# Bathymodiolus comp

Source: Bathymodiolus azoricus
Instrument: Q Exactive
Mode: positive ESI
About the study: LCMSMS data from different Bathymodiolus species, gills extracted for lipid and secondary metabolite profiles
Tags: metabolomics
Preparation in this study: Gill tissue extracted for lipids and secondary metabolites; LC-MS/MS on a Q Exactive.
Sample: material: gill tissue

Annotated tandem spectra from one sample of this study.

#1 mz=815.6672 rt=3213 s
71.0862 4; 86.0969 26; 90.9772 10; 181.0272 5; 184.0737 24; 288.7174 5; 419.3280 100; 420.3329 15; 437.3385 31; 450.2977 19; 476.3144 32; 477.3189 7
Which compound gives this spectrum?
Not annotated.

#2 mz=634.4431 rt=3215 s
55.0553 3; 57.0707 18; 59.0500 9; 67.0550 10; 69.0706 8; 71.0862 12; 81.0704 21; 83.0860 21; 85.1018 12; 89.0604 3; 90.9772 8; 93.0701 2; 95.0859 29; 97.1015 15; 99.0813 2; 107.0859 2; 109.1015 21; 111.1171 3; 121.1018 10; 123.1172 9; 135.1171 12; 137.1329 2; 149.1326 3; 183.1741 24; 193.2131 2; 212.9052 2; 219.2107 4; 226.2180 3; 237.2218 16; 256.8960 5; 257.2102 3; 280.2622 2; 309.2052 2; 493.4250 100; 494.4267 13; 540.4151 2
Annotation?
Lipid: PE 28:1 (C33H64NO8P, [M+H]+). Sum composition; the individual chains are not resolved.
Annotated peaks: 57.0707 = C4H9+ | 59.0500 = C3H7O+ | 67.0550 = C5H7+ | 69.0706 = C5H9+ | 71.0862 = C5H11+ | 81.0704 = C6H9+ | 83.0860 = C6H11+ | 85.1018 = C6H13+ | 95.0859 = C7H11+ | 97.1015 = C7H13+ | 109.1015 = C8H13+ | 121.1018 = C9H13+ | 123.1172 = C9H15+ | 135.1171 = C10H15+ | 183.1741 = C12H23O+ | 237.2218 = C16H29O+ | 493.4250 = C31H57O4+

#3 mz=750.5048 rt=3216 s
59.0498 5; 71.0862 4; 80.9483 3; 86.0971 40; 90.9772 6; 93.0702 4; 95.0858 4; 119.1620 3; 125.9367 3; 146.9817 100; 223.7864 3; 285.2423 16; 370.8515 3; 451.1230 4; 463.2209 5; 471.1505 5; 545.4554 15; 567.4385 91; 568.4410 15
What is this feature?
Ion C40H74NNaO8P+, likely [M+Na]+ of C40H74NO8P; structure open. (p = 0.95).
Annotated peaks: 59.0498 = C3H7O+ | 86.0971 = C5H12N+ | 146.9817 = C2H5NaO4P+ | 285.2423 = C17H33O3+ | 545.4554 = C33H62NaO4+

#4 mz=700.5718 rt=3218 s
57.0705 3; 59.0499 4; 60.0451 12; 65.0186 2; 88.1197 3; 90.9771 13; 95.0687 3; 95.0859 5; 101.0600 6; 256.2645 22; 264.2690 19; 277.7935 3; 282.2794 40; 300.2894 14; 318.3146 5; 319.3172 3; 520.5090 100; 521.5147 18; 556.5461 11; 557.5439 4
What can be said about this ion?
Ion C40H78NO8+, likely [M+H]+ of C40H77NO8; structure open. Likely class: Sphingolipids. (p = 0.94).
Annotated peaks: 59.0499 = C3H7O+ | 60.0451 = C2H6NO+ | 95.0859 = C7H11+ | 101.0600 = C5H9O2+ | 256.2645 = C16H34NO+ | 264.2690 = C18H34N+ | 282.2794 = C18H36NO+ | 520.5090 = C34H66NO2+ | 556.5461 = C38H70NO+

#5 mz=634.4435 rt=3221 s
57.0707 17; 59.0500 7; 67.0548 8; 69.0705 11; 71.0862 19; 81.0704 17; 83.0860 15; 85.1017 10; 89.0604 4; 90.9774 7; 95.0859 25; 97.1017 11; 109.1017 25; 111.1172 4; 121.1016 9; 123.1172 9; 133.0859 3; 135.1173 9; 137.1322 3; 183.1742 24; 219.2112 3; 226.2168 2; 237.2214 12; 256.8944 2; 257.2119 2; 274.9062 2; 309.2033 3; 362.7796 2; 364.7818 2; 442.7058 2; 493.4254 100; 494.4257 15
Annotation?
[M+H]+ of PE 28:1, C33H64NO8P (rule-based lipid annotation).
Annotated peaks: 57.0707 = C4H9+ | 59.0500 = C3H7O+ | 67.0548 = C5H7+ | 69.0705 = C5H9+ | 71.0862 = C5H11+ | 81.0704 = C6H9+ | 83.0860 = C6H11+ | 85.1017 = C6H13+ | 95.0859 = C7H11+ | 97.1017 = C7H13+ | 109.1017 = C8H13+ | 121.1016 = C9H13+ | 123.1172 = C9H15+ | 135.1173 = C10H15+ | 183.1742 = C12H23O+ | 237.2214 = C16H29O+ | 493.4254 = C31H57O4+
